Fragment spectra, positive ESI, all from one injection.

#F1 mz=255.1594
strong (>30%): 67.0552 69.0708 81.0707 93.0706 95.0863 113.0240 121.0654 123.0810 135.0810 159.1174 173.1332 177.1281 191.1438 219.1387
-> C14H23O4+; most likely C14H22O4 as [M+H]+. No structure assigned. Confidence 0.82. RT = 870 s

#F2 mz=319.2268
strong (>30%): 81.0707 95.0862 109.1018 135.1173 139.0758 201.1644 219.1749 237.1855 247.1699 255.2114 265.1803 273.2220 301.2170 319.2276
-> Composition C20H31O3+; not identified further. Confidence 1.00. RT = 871 s

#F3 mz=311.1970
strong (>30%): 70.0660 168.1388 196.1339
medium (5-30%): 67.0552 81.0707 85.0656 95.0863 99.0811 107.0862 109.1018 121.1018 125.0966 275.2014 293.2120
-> C16H27N2O4+; most likely C16H26N2O4 as [M+H]+. No structure assigned. Confidence 0.95. RT = 871 s.
Candidates for C16H26N2O4 [M+H]+, with the chance of each: CCCCCC(=O)N1CCCC1C(=O)N1CCCC1C(=O)O (in silico): 0.16; not listed: 0.84

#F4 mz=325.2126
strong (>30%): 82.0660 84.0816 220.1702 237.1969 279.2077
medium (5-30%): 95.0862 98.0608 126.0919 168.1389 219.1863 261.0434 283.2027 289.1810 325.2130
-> Composition C17H29N2O4+; not identified further. Confidence 0.94. RT = 872 s

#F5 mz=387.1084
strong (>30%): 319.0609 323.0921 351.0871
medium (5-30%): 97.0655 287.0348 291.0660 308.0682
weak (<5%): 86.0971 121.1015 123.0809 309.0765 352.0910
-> C20H19O8+; most likely C20H18O8 as [M+H]+. No structure assigned. Confidence 0.99. RT = 872 s.
Candidates for C20H18O8 [M+H]+, with the chance of each: Diferulic acid, COc1cc(C=CC(=O)O)cc(-c2cc(C=CC(=O)O)cc(OC)c2O)c1O: 0.09; beta-Rhodomycinone, CCC1(O)CC(O)c2c(O)c3c(c(O)c2C1O)C(=O)c1cccc(O)c1C3=O: 0.03; not listed: 0.88

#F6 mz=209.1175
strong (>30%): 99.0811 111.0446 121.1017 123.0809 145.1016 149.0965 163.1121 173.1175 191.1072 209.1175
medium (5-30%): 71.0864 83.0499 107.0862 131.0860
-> Composition C12H17O3+; not identified further. Confidence 1.00. RT = 873 s

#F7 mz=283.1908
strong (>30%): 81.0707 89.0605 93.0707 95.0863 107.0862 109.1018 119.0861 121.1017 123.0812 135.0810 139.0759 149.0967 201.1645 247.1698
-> C16H27O4+; most likely C16H26O4 as [M+H]+. No structure assigned. Confidence 0.77. RT = 873 s

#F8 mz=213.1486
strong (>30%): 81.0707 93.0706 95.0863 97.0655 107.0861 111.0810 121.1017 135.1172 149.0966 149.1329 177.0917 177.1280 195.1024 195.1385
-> Composition C12H21O3+; not identified further. Confidence 1.00. RT = 874 s

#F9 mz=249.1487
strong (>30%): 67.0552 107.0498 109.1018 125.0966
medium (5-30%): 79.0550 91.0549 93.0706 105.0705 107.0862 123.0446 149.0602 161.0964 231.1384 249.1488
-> Composition C15H21O3+; not identified further. Confidence 1.00. RT = 874 s

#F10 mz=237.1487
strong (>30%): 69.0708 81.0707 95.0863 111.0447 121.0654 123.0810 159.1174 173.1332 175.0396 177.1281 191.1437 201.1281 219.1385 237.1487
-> Composition C14H21O3+; not identified further. Confidence 0.99. RT = 874 s

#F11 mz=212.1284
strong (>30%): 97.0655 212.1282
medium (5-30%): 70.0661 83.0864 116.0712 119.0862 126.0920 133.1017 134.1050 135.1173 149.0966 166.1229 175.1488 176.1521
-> C11H18NO3+; most likely C11H17NO3 as [M+H]+. No structure assigned. Confidence 0.95. RT = 875 s.
Candidates for C11H17NO3 [M+H]+, with the chance of each: CCCC=CC(=O)N1CCCC1C(=O)O (in silico): 0.08; 1-[(E)-4-methylpent-2-enoyl]pyrrolidine-2-carboxylic acid, CC(C)C=CC(=O)N1CCCC1C(=O)O: 0.03; not listed: 0.89

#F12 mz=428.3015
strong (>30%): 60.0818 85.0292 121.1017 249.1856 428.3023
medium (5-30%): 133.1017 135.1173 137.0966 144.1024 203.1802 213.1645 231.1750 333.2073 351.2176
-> [M+H]+ of CAR 16:2;O2, C23H41NO6 (rule-based lipid annotation). RT = 876 s

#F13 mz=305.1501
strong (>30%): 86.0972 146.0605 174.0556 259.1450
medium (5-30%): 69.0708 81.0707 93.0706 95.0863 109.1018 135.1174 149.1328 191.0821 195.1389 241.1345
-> C16H21N2O4+; most likely C16H20N2O4 as [M+H]+. No structure assigned. Confidence 0.97. RT = 876 s.
Candidates for C16H20N2O4 [M+H]+, with the chance of each: CCC(C)C(NC(=O)CC1C(=O)Nc2ccccc21)C(=O)O (in silico): 0.12; not listed: 0.88

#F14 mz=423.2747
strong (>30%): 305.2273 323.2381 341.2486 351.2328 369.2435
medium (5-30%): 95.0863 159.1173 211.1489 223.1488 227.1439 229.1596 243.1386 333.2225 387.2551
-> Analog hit: 3a-7,12-diketo-cholanic-acid | CC(CCC(=O)O)C1CCC2C3C(=O)CC4CC(O)CCC4(C)C3CC(=O)C12C | [M+H]+ | delta +18.0106 | +H2O. 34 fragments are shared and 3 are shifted. That gives C24H39O6+. Reads as water added: a hydrated form, or a less dehydrated ion of the same compound. The scaffold is a hypothesis. RT = 877 s

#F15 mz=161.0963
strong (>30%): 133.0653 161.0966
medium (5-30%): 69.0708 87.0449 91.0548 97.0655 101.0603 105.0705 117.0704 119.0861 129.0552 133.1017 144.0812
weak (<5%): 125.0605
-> Composition C11H13O+; not identified further. Confidence 0.99. RT = 877 s

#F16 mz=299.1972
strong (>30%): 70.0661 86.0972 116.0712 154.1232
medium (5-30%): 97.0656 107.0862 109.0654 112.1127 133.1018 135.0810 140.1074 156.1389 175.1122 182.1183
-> C15H27N2O4+; most likely C15H26N2O4 as [M+H]+. No structure assigned. Class: Carboxylic acids and derivatives. Confidence 0.96. RT = 878 s

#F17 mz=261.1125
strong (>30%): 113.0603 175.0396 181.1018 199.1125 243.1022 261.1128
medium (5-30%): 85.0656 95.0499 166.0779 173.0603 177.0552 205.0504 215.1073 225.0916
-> Composition C15H17O4+; not identified further. Confidence 1.00. RT = 878 s

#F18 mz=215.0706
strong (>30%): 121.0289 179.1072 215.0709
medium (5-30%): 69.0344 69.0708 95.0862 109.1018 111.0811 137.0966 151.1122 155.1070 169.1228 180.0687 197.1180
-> C13H11O3+; most likely C13H10O3 as [M+H]+. No structure assigned. Confidence 0.94. RT = 878 s.
Candidates for C13H10O3 [M+H]+, with the chance of each: 4,4'-Dihydroxybenzophenone, O=C(c1ccc(O)cc1)c1ccc(O)cc1: 0.28; 2,4'-Dihydroxybenzophenone, O=C(c1ccc(O)cc1)c1ccccc1O: 0.04; not listed: 0.68

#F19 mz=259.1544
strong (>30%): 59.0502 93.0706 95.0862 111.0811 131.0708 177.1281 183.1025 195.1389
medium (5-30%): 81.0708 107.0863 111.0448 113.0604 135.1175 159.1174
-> C13H23O5+; most likely C13H22O5 as [M+H]+. No structure assigned. Confidence 0.93. RT = 878 s

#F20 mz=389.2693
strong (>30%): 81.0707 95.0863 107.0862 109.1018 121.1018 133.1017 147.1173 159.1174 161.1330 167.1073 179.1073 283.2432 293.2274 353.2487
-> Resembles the [M+H-H2O]+ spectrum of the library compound (CC(C(O)CC(=O)O)C1CCC2C3C(O)CC4CC(O)CCC4(C)C3CCC12C, m/z 391.2843); the precursor differs by -H2. 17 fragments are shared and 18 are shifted. That gives C24H37O4+. The scaffold is a hypothesis. RT = 879 s

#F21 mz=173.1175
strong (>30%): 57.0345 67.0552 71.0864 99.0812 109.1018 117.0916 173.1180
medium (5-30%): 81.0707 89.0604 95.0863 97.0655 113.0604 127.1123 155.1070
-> Composition C9H17O3+; not identified further. Confidence 1.00. RT = 879 s

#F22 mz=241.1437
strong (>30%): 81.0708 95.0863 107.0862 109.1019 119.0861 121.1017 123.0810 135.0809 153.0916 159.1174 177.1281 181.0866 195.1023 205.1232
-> C13H21O4+; most likely C13H20O4 as [M+H]+. No structure assigned. Confidence 0.92. RT = 881 s

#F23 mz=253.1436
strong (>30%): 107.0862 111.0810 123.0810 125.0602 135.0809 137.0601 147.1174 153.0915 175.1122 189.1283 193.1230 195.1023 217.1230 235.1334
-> Composition C14H21O4+; not identified further. Confidence 0.99. RT = 882 s

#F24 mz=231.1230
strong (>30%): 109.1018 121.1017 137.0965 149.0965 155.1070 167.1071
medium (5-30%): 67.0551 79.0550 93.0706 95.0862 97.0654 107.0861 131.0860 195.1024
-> C11H19O5+; most likely C11H18O5 as [M+H]+. No structure assigned. Confidence 0.71. RT = 882 s

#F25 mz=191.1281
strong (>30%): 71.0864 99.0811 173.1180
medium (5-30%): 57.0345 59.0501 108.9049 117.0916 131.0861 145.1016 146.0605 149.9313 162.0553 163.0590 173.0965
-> C9H19O4+; most likely C9H18O4 as [M+H]+. No structure assigned. Confidence 0.99. RT = 883 s

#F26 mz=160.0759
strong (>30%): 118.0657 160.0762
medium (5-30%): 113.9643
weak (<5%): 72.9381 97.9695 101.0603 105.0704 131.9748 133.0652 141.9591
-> C10H10NO+; most likely C10H9NO as [M+H]+. No structure assigned. Confidence 0.95. RT = 883 s

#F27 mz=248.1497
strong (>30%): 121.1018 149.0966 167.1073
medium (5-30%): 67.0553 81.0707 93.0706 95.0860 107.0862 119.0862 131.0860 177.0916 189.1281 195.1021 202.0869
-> C11H22NO5+; most likely C11H18O5 as [M+NH4]+. No structure assigned. Confidence 0.97. RT = 884 s

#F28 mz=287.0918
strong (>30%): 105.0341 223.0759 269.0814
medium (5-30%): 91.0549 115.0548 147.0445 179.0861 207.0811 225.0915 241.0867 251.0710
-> C16H15O5+; most likely C16H14O5 as [M+H]+. No structure assigned. Confidence 0.84. RT = 885 s

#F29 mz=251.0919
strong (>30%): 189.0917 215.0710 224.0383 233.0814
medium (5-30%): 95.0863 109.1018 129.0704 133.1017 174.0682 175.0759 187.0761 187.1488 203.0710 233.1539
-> C13H15O5+; most likely C13H14O5 as [M+H]+. No structure assigned. Confidence 0.97. RT = 886 s

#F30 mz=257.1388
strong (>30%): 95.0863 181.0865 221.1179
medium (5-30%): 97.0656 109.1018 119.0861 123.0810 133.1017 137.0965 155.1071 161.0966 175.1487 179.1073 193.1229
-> C13H21O5+; most likely C13H20O5 as [M+H]+. No structure assigned. Confidence 0.75. RT = 886 s

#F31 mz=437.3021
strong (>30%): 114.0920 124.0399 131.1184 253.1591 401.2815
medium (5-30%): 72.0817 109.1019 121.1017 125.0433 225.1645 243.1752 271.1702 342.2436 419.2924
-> C24H41N2O5+; most likely C24H40N2O5 as [M+H]+. No structure assigned. Confidence 0.93. RT = 886 s

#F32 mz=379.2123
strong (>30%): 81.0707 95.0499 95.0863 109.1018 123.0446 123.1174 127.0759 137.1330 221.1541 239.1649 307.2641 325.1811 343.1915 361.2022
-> C21H31O6+; most likely C21H30O6 as [M+H]+. No structure assigned. Confidence 0.81. RT = 887 s

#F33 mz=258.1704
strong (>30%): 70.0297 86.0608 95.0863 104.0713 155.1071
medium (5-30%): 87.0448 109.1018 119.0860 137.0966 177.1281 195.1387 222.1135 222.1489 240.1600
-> Composition C13H24NO4+; not identified further. Confidence 0.99. RT = 887 s

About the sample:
Source: Mus musculus
Instrument: Q-Exactive
Study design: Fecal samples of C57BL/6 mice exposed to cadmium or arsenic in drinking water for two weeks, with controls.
Material: feces
Time: 2 weeks exposure
Medium: drinking water
Strain: C57BL/6
Method: nanoLC Q-Exactive positive DDA
Title: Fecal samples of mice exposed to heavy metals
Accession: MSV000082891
